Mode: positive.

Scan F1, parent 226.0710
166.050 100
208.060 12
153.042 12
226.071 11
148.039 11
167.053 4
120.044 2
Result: Ion C10H12NO5+, likely [M+H]+ of C10H11NO5; structure open. Eluted at 127 s.
Structure candidates for C10H11NO5 [M+H]+, most likely first: O=C(O)CCNc1cc(C(=O)O)ccc1O (in silico): 20%; other: 80%
Peak formulas, by exact mass: 148.039 C8H6NO2+ loss of C2H6O3; 153.042 C7H7NO3+•; 166.050 C8H8NO3+ loss of C2H4O2; 208.060 C10H10NO4+ loss of H2O; 226.071 C10H12NO5+ precursor

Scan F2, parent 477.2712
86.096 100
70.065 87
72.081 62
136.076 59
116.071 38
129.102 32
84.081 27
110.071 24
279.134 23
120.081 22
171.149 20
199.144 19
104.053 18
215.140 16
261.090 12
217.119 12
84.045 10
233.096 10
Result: Ion C24H37N4O6+, likely [M+H]+ of C24H36N4O6; structure open. Eluted at 150 s.
Structure candidates for C24H36N4O6 [M+H]+, most likely first: CC(C)C(N)C(=O)NC(C(=O)NC(Cc1ccc(O)cc1)C(=O)N1CCCC1C(=O)O)C(C)C (in silico): 19%; other: 81%
Peak formulas, by exact mass: 70.065 C4H8N+; 72.081 C4H10N+; 84.045 C4H6NO+; 84.081 C5H10N+; 86.096 C5H12N+; 110.071 C5H8N3+; 116.071 C5H10NO2+; 120.081 C8H10N+; 129.102 C6H13N2O+; 136.076 C8H10NO+; 171.149 C9H19N2O+; 199.144 C10H19N2O2+; 215.140 C10H19N2O3+; 217.119 C9H17N2O4+; 233.096 C17H13O+; 279.134 C14H19N2O4+ loss of C10H18N2O2

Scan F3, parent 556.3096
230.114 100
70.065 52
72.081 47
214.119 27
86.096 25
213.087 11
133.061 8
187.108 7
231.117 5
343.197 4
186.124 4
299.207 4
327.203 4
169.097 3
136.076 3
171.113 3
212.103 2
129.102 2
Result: Ion C24H42N7O8+, likely [M+H]+ of C24H41N7O8; structure open. Eluted at 140 s.
Peak formulas, by exact mass: 70.065 C4H8N+; 72.081 C4H10N+; 86.096 C5H12N+; 133.061 C4H9N2O3+; 187.108 C8H15N2O3+; 213.087 C9H13N2O4+; 214.119 C9H16N3O3+; 230.114 C9H16N3O4+; 343.197 C15H27N4O5+

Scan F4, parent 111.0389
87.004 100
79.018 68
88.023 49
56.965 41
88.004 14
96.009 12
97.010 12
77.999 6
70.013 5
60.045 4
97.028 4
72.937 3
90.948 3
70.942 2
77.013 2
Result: Unassigned. Eluted at 129 s.

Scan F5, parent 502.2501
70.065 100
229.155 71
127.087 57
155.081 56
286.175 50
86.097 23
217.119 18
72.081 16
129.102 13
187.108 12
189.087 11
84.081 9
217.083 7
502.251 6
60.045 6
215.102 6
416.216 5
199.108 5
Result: Ion C21H36N5O9+, likely [M+H]+ of C21H35N5O9; structure open. Eluted at 127 s.
Peak formulas, by exact mass: 60.045 C2H6NO+; 70.065 C4H8N+; 72.081 C4H10N+; 84.081 C5H10N+; 86.097 C5H12N+; 127.087 C6H11N2O+; 129.102 C6H13N2O+; 155.081 C7H11N2O2+; 187.108 C8H15N2O3+; 189.087 C7H13N2O4+; 199.108 C9H15N2O3+; 215.102 C9H15N2O4+; 217.119 C9H17N2O4+; 229.155 C11H21N2O3+; 286.175 C13H24N3O4+; 502.251 C21H36N5O9+ precursor

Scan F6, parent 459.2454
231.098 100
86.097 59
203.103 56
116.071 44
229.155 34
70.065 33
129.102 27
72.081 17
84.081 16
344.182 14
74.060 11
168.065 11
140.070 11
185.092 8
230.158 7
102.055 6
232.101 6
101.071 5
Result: Ion C20H35N4O8+, likely [M+H]+ of C20H34N4O8; structure open. Eluted at 140 s.
Structure candidates for C20H34N4O8 [M+H]+, most likely first: CCC(C)C(NC(=O)C(CCC(=O)O)NC(=O)C(N)C(C)O)C(=O)N1CCCC1C(=O)O (in silico): 6%; CC(C)CC(NC(=O)C(CCC(=O)O)NC(=O)C(N)C(C)O)C(=O)N1CCCC1C(=O)O (in silico): 6%; other: 88%
Peak formulas, by exact mass: 70.065 C4H8N+; 72.081 C4H10N+; 74.060 C3H8NO+; 84.081 C5H10N+; 86.097 C5H12N+; 101.071 C4H9N2O+; 102.055 C4H8NO2+; 116.071 C5H10NO2+; 129.102 C6H13N2O+; 140.070 C7H10NO2+; 168.065 C8H10NO3+; 185.092 C8H13N2O3+; 203.103 C8H15N2O4+; 229.155 C11H21N2O3+; 231.098 C9H15N2O5+; 344.182 C15H26N3O6+ loss of C5H9NO2

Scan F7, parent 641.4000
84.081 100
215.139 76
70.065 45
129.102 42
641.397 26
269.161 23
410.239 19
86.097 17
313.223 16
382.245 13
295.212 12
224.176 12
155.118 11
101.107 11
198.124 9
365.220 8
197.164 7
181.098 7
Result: Ion C29H53N8O8+, likely [M+H]+ of C29H52N8O8; structure open. Likely class: Carboxylic acids and derivatives. Eluted at 131 s.
Peak formulas, by exact mass: 70.065 C4H8N+; 84.081 C5H10N+; 86.097 C5H12N+; 101.107 C5H13N2+; 129.102 C6H13N2O+; 155.118 C8H15N2O+; 181.098 C9H13N2O2+; 197.164 C11H21N2O+; 198.124 C9H16N3O2+; 215.139 C10H19N2O3+; 224.176 C12H22N3O+; 313.223 C15H29N4O3+; 410.239 C19H32N5O5+; 641.397 C29H53N8O8+ precursor

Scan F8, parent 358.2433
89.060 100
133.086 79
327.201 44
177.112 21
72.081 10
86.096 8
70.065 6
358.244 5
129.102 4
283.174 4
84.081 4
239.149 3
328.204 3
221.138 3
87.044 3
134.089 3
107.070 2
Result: Ion C15H36NO8+, likely [M+NH4]+ of C15H32O8; structure open. Eluted at 130 s.
Structure candidates for C15H32O8 [M+NH4]+, most likely first: COCCOCCOCCOCCOCCOCCOCCO: 30%; OCCCOCCOCCOCCOCCOCCOCCO: 19%; CC(O)COCCOCCOCCOCCOCCOCCO: 17%; CC(CO)OCCOCCOCCOCCOCCOCCO (in silico): 3%; other: 31%
Peak formulas, by exact mass: 89.060 C4H9O2+; 133.086 C6H13O3+; 177.112 C8H17O4+ loss of C7H19NO4; 327.201 C14H31O8+ loss of CH5N; 358.244 C15H36NO8+ precursor

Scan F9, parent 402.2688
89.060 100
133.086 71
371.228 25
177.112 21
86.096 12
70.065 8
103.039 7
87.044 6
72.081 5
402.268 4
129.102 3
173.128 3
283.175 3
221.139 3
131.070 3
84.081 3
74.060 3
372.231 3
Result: Ion C17H40NO9+, likely [M+NH4]+ of C17H36O9; structure open. Eluted at 146 s.
Structure candidates for C17H36O9 [M+NH4]+, most likely first: COCCOCCOCCOCCOCCOCCOCCOCCO: 23%; OCCOCCOCCOCCCOCCOCCOCCOCCO (in silico): 6%; OCCOCCOCCCOCCOCCOCCOCCOCCO (in silico): 3%; other: 68%
Peak formulas, by exact mass: 87.044 C4H7O2+; 89.060 C4H9O2+; 103.039 C4H7O3+; 133.086 C6H13O3+; 177.112 C8H17O4+; 371.228 C16H35O9+ loss of CH5N; 402.268 C17H40NO9+ precursor

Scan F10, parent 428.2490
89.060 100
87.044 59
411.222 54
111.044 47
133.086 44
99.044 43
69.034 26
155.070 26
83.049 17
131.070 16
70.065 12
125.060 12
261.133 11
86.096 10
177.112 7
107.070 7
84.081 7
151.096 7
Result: Ion C18H38NO10+, likely [M+NH4]+ of C18H34O10; structure open. Eluted at 143 s.
Peak formulas, by exact mass: 69.034 C4H5O+; 83.049 C5H7O+; 87.044 C4H7O2+; 89.060 C4H9O2+; 99.044 C5H7O2+; 107.070 C4H11O3+; 111.044 C6H7O2+; 125.060 C7H9O2+; 131.070 C6H11O3+; 133.086 C6H13O3+; 151.096 C6H15O4+; 155.070 C8H11O3+; 177.112 C8H17O4+; 411.222 C18H35O10+ loss of NH3

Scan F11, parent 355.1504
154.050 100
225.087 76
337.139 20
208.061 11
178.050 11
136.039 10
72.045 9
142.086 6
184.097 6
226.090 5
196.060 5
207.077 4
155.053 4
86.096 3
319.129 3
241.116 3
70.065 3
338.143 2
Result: Ion C16H23N2O7+, likely [M+H]+ of C16H22N2O7; structure open. Eluted at 153 s.
Peak formulas, by exact mass: 72.045 C3H6NO+; 136.039 C7H6NO2+; 142.086 C7H12NO2+; 154.050 C7H8NO3+; 178.050 C9H8NO3+ loss of C7H15NO4; 184.097 C9H14NO3+ loss of C7H9NO4; 196.060 C9H10NO4+ loss of C7H13NO3; 207.077 C10H11N2O3+ loss of C6H12O4; 208.061 C10H10NO4+ loss of C6H13NO3; 225.087 C10H13N2O4+ loss of C6H10O3; 337.139 C16H21N2O6+ loss of H2O

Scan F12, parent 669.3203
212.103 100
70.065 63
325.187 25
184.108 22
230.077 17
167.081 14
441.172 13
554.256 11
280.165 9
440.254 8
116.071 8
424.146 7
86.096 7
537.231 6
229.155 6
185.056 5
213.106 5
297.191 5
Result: Ion C28H45N8O11+, likely [M+H]+ of C28H44N8O11; structure open. Eluted at 145 s.
Peak formulas, by exact mass: 70.065 C4H8N+; 86.096 C5H12N+; 116.071 C5H10NO2+; 167.081 C8H11N2O2+; 184.108 C8H14N3O2+; 185.056 C7H9N2O4+; 212.103 C9H14N3O3+; 229.155 C11H21N2O3+; 230.077 C8H12N3O5+; 280.165 C14H22N3O3+; 424.146 C17H22N5O8+; 441.172 C17H25N6O8+; 554.256 C23H36N7O9+ loss of C5H9NO2

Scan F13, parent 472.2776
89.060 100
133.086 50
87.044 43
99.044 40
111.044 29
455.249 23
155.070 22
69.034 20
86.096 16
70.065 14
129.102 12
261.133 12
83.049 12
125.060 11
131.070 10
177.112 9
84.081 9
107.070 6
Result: Ion C20H42NO11+, likely [M+NH4]+ of C20H38O11; structure open. Eluted at 153 s.
Structure candidates for C20H38O11 [M+NH4]+, most likely first: OCCOCCOCCOCCOC1COC2C(OCCOCCOCCO)COC12 (in silico): 12%; OCCOCCOCCOCCOC=COC=COCCOCCOCCOCCO (in silico): 3%; other: 85%
Peak formulas, by exact mass: 69.034 C4H5O+; 83.049 C5H7O+; 87.044 C4H7O2+; 89.060 C4H9O2+; 99.044 C5H7O2+; 107.070 C4H11O3+; 111.044 C6H7O2+; 125.060 C7H9O2+; 131.070 C6H11O3+; 133.086 C6H13O3+; 155.070 C8H11O3+; 177.112 C8H17O4+; 455.249 C20H39O11+ loss of NH3

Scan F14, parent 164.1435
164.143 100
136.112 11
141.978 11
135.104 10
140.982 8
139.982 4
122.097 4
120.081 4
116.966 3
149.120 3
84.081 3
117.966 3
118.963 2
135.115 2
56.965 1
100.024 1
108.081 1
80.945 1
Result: Ion C11H18N+, likely [M+H]+ of C11H17N; structure open. Eluted at 154 s.
Peak formulas, by exact mass: 84.081 C5H10N+ loss of C6H8; 108.081 C7H10N+ loss of C4H8; 120.081 C8H10N+ loss of C3H8; 122.097 C8H12N+ loss of C3H6; 135.104 C9H13N+•; 136.112 C9H14N+ loss of C2H4; 149.120 C10H15N+•; 164.143 C11H18N+ precursor

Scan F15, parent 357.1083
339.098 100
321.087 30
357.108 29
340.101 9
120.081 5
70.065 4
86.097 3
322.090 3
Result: Ion C18H17N2O6+, likely [M+H]+ of C18H16N2O6; structure open. Eluted at 151 s.
Peak formulas, by exact mass: 120.081 C8H10N+; 321.087 C18H13N2O4+ loss of 2 H2O; 339.098 C18H15N2O5+ loss of H2O; 357.108 C18H17N2O6+ precursor

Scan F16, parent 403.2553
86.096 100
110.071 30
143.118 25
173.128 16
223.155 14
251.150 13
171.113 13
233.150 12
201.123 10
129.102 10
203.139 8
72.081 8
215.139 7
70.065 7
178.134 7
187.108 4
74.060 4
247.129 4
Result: Ion C18H35N4O6+, likely [M+H]+ of C18H34N4O6; structure open. Eluted at 143 s.
Peak formulas, by exact mass: 70.065 C4H8N+; 72.081 C4H10N+; 74.060 C3H8NO+; 86.096 C5H12N+; 110.071 C5H8N3+; 129.102 C6H13N2O+; 143.118 C7H15N2O+; 171.113 C8H15N2O2+; 173.128 C8H17N2O2+; 178.134 C10H16N3+; 187.108 C8H15N2O3+; 201.123 C9H17N2O3+; 203.139 C9H19N2O3+; 215.139 C10H19N2O3+ loss of C8H16N2O3; 223.155 C11H19N4O+ loss of C7H16O5; 233.150 C10H21N2O4+ loss of C8H14N2O2

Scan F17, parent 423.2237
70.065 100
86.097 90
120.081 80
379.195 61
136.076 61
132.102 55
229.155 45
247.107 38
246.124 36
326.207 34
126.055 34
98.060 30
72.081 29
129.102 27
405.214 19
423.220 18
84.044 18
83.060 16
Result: Ion C20H31N4O6+, likely [M+H]+ of C20H30N4O6; structure open. Eluted at 139 s.
Peak formulas, by exact mass: 70.065 C4H8N+; 72.081 C4H10N+; 83.060 C4H7N2+; 84.044 C4H6NO+; 86.097 C5H12N+; 98.060 C5H8NO+; 120.081 C8H10N+; 126.055 C6H8NO2+; 129.102 C6H13N2O+; 132.102 C6H14NO2+; 136.076 C8H10NO+; 229.155 C11H21N2O3+ loss of C9H10N2O3; 246.124 C13H16N3O2+ loss of C7H15NO4; 247.107 C13H15N2O3+ loss of C7H16N2O3; 326.207 C16H28N3O4+ loss of C4H3NO2; 405.214 C20H29N4O5+ loss of H2O; 423.220 C20H31N4O6+ precursor

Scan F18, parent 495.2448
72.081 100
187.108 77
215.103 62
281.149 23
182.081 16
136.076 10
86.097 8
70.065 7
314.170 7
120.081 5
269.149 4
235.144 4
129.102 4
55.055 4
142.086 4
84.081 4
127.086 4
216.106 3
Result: Ion C23H35N4O8+, likely [M+H]+ of C23H34N4O8; structure open. Eluted at 138 s.
Structure candidates for C23H34N4O8 [M+H]+, most likely first: CC(C)C(NC(=O)C(N)CC(=O)O)C(=O)NC(C(=O)NC(Cc1ccc(O)cc1)C(=O)O)C(C)C (in silico): 9%; CCCC(NC(=O)C(N)CC(=O)O)C(=O)NC(C(=O)NC(Cc1ccc(O)cc1)C(=O)O)C(C)C: 4%; other: 87%
Peak formulas, by exact mass: 55.055 C4H7+; 70.065 C4H8N+; 72.081 C4H10N+; 86.097 C5H12N+; 120.081 C8H10N+; 129.102 C6H13N2O+; 136.076 C8H10NO+; 182.081 C9H12NO3+; 187.108 C8H15N2O3+; 215.103 C9H15N2O4+; 235.144 C13H19N2O2+; 269.149 C13H21N2O4+; 281.149 C14H21N2O4+; 314.170 C14H24N3O5+ loss of C9H11NO3

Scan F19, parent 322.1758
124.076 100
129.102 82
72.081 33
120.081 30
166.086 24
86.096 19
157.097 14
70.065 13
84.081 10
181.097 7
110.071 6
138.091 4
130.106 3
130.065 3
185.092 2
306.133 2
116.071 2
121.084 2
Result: Ion C16H24N3O4+, likely [M+H]+ of C16H23N3O4; structure open. Eluted at 148 s.
Structure candidates for C16H23N3O4 [M+H]+, most likely first: Val-Gly-Phe, CC(C)C(N)C(=O)NCC(=O)NC(Cc1ccccc1)C(=O)O: 48%; other: 52%
Peak formulas, by exact mass: 70.065 C4H8N+; 72.081 C4H10N+; 84.081 C5H10N+; 86.096 C5H12N+; 110.071 C5H8N3+; 120.081 C8H10N+; 124.076 C7H10NO+ loss of C9H14N2O3; 129.102 C6H13N2O+ loss of C10H11NO3; 157.097 C7H13N2O2+ loss of C9H11NO2; 166.086 C9H12NO2+ loss of C7H12N2O2; 181.097 C9H13N2O2+ loss of C7H11NO2

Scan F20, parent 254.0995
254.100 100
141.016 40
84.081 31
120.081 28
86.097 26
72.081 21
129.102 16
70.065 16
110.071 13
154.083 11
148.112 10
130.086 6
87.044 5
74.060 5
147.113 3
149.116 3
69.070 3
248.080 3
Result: Composition C10H17NNaO5+; not identified further. Another ion of the same compound would help confirm this. Eluted at 134 s.
Peak formulas, by exact mass: 69.070 C5H9+ loss of C5H8NNaO5; 70.065 C4H8N+ loss of C6H9NaO5; 72.081 C4H10N+ loss of C6H7NaO5; 74.060 C3H8NO+ loss of C7H9NaO4; 84.081 C5H10N+ loss of C5H7NaO5; 86.097 C5H12N+ loss of C5H5NaO5; 87.044 C4H7O2+ loss of C6H10NNaO3; 120.081 C8H10N+ loss of C2H7NaO5; 130.086 C6H12NO2+ loss of C4H5NaO3; 141.016 C4H6NaO4+ loss of C6H11NO; 154.083 C6H13NNaO2+ loss of C4H4O3; 254.100 C10H17NNaO5+ precursor

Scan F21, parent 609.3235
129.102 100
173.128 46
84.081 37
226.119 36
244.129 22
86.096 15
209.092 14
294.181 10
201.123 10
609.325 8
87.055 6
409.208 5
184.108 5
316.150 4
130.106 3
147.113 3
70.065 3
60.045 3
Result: Ion C28H45N6O9+, likely [M+H]+ of C28H44N6O9; structure open. Eluted at 145 s.
Peak formulas, by exact mass: 84.081 C5H10N+; 86.096 C5H12N+; 87.055 C3H7N2O+; 129.102 C6H13N2O+; 173.128 C8H17N2O2+; 184.108 C8H14N3O2+; 201.123 C9H17N2O3+; 209.092 C10H13N2O3+; 226.119 C10H16N3O3+; 244.129 C10H18N3O4+; 294.181 C15H24N3O3+; 409.208 C19H29N4O6+; 609.325 C28H45N6O9+ precursor

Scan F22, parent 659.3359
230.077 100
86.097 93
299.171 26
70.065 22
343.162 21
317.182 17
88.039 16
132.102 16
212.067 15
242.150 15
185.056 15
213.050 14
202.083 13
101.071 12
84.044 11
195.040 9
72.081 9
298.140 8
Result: Ion C27H47N8O11+, likely [M+H]+ of C27H46N8O11; structure open. Eluted at 152 s.
Peak formulas, by exact mass: 70.065 C4H8N+; 72.081 C4H10N+; 84.044 C4H6NO+; 86.097 C5H12N+; 88.039 C3H6NO2+; 101.071 C4H9N2O+; 132.102 C6H14NO2+; 185.056 C7H9N2O4+; 195.040 C8H7N2O4+; 212.067 C8H10N3O4+; 213.050 C8H9N2O5+; 230.077 C8H12N3O5+; 242.150 C11H20N3O3+; 298.140 C13H20N3O5+; 317.182 C13H25N4O5+

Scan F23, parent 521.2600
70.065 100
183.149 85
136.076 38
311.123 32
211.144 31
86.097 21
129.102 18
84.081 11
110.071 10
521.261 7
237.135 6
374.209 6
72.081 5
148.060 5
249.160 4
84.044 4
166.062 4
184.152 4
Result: Ion C25H37N4O8+, likely [M+H]+ of C25H36N4O8; structure open. Eluted at 129 s.
Structure candidates for C25H36N4O8 [M+H]+, most likely first: CCC(C)C(NC(=O)C1CCCN1)C(=O)NC(Cc1ccc(O)cc1)C(=O)NC(CCC(=O)O)C(=O)O (in silico): 15%; CC(C)CC(NC(=O)C1CCCN1)C(=O)NC(Cc1ccc(O)cc1)C(=O)NC(CCC(=O)O)C(=O)O (in silico): 9%; other: 76%
Peak formulas, by exact mass: 70.065 C4H8N+; 72.081 C4H10N+; 84.044 C4H6NO+; 84.081 C5H10N+; 86.097 C5H12N+; 110.071 C5H8N3+; 129.102 C6H13N2O+; 136.076 C8H10NO+; 148.060 C5H10NO4+; 166.062 C7H8N3O2+; 183.149 C10H19N2O+; 211.144 C11H19N2O2+; 237.135 C11H17N4O2+; 249.160 C14H21N2O2+; 311.123 C14H19N2O6+; 521.261 C25H37N4O8+ precursor

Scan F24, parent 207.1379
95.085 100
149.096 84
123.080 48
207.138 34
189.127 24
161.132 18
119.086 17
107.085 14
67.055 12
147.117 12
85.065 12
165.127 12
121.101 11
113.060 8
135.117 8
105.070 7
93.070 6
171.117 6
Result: Composition C13H19O2+; not identified further. Eluted at 148 s.
Peak formulas, by exact mass: 67.055 C5H7+ loss of C8H12O2; 85.065 C5H9O+ loss of C8H10O; 93.070 C7H9+ loss of C6H10O2; 95.085 C7H11+ loss of C6H8O2; 105.070 C8H9+ loss of C5H10O2; 107.085 C8H11+ loss of C5H8O2; 113.060 C6H9O2+ loss of C7H10; 119.086 C9H11+ loss of C4H8O2; 121.101 C9H13+ loss of C4H6O2; 123.080 C8H11O+ loss of C5H8O; 135.117 C10H15+ loss of C3H4O2; 147.117 C11H15+ loss of C2H4O2; 149.096 C10H13O+ loss of C3H6O; 161.132 C12H17+ loss of CH2O2; 165.127 C11H17O+ loss of C2H2O; 171.117 C13H15+ loss of 2 H2O; 189.127 C13H17O+ loss of H2O; 207.138 C13H19O2+ precursor

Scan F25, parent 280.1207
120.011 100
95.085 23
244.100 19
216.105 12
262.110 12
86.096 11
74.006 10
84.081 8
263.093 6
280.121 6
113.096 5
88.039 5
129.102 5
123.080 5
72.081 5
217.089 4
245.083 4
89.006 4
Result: Ion C11H22NO5S+, likely [M+H]+ of C11H21NO5S; structure open. Eluted at 127 s.
Structure candidates for C11H21NO5S [M+H]+, most likely first: CCCCCC(O)C(SCC(N)C(=O)O)C(=O)O (in silico): 15%; other: 85%
Peak formulas, by exact mass: 72.081 C4H10N+; 74.006 C2H4NS+; 84.081 C5H10N+ loss of C6H12O5S; 86.096 C5H12N+ loss of C6H10O5S; 88.039 C3H6NO2+ loss of C8H16O3S; 95.085 C7H11+ loss of C4H11NO5S; 113.096 C7H13O+ loss of C4H9NO4S; 120.011 C3H6NO2S+ loss of C8H16O3; 123.080 C8H11O+ loss of C3H11NO4S; 216.105 C10H18NO2S+ loss of CH2O2 + H2O; 217.089 C10H17O3S+ loss of CH5NO2; 244.100 C11H18NO3S+ loss of 2 H2O; 245.083 C11H17O4S+ loss of H2O + NH3; 262.110 C11H20NO4S+ loss of H2O; 280.121 C11H22NO5S+ precursor

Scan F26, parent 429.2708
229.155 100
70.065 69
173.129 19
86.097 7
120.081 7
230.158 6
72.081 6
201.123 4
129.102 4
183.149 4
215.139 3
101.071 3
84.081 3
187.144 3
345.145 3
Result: Ion C20H37N4O6+, likely [M+H]+ of C20H36N4O6; structure open. Eluted at 152 s.
Structure candidates for C20H36N4O6 [M+H]+, most likely first: CCC(C)C(NC(=O)C1CCCN1C(=O)C(NC(=O)C(N)C(C)O)C(C)C)C(=O)O (in silico): 9%; CC(C)CC(NC(=O)C1CCCN1C(=O)C(NC(=O)C(N)C(C)O)C(C)C)C(=O)O (in silico): 3%; other: 88%
Peak formulas, by exact mass: 70.065 C4H8N+; 72.081 C4H10N+; 86.097 C5H12N+; 120.081 C8H10N+; 129.102 C6H13N2O+; 173.129 C8H17N2O2+; 201.123 C9H17N2O3+; 229.155 C11H21N2O3+

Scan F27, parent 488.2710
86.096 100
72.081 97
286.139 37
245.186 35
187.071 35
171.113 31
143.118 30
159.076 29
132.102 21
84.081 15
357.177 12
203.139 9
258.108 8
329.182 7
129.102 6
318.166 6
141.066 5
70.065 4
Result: Ion C21H38N5O8+, likely [M+H]+ of C21H37N5O8; structure open. Eluted at 132 s.
Peak formulas, by exact mass: 70.065 C4H8N+; 72.081 C4H10N+; 84.081 C5H10N+; 86.096 C5H12N+; 129.102 C6H13N2O+; 132.102 C6H14NO2+; 141.066 C6H9N2O2+; 143.118 C7H15N2O+; 159.076 C6H11N2O3+; 171.113 C8H15N2O2+; 187.071 C7H11N2O4+; 203.139 C9H19N2O3+; 245.186 C12H25N2O3+; 258.108 C10H16N3O5+; 286.139 C12H20N3O5+; 318.166 C13H24N3O6+ loss of C8H14N2O2; 329.182 C14H25N4O5+ loss of C7H13NO3; 357.177 C15H25N4O6+ loss of C6H13NO2

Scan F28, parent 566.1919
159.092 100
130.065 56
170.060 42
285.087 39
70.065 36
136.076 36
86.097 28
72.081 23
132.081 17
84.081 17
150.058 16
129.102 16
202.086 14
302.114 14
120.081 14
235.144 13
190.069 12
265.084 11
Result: Ion C24H32N5O9S+, likely [M+H]+ of C24H31N5O9S; structure open. Likely class: Polypeptides. Eluted at 153 s.
Structure candidates for C24H31N5O9S [M+H]+, most likely first: CSCCC(NC(=O)C(CC(=O)O)NC(=O)C(CC(=O)O)NC(=O)C(N)Cc1c[nH]c2ccccc12)C(=O)O (in silico): 22%; other: 78%
Peak formulas, by exact mass: 70.065 C4H8N+; 72.081 C4H10N+; 84.081 C5H10N+; 86.097 C5H12N+; 120.081 C8H10N+; 129.102 C6H13N2O+; 130.065 C9H8N+; 132.081 C9H10N+; 136.076 C8H10NO+; 150.058 C5H12NO2S+; 159.092 C10H11N2+; 190.069 C11H12NS+; 202.086 C12H12NO2+; 235.144 C13H19N2O2+

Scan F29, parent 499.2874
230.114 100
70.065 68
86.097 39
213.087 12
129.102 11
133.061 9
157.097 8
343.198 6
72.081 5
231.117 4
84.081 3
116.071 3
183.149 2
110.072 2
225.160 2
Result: Ion C22H39N6O7+, likely [M+H]+ of C22H38N6O7; structure open. Eluted at 140 s.
Peak formulas, by exact mass: 70.065 C4H8N+; 72.081 C4H10N+; 86.097 C5H12N+; 129.102 C6H13N2O+; 133.061 C4H9N2O3+; 157.097 C7H13N2O2+; 213.087 C9H13N2O4+; 230.114 C9H16N3O4+; 343.198 C15H27N4O5+ loss of C7H12N2O2

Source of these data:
Sample origin: Homo sapiens
Acquired on: Q Exactive
Preparation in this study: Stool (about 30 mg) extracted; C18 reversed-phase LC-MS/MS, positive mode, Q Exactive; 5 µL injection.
Sample: clinical group: inflammatory bowel disease; method: C18 reversed-phase, positive mode, Q Exactive; material: feces
Dataset: SEED - Hyperbaric
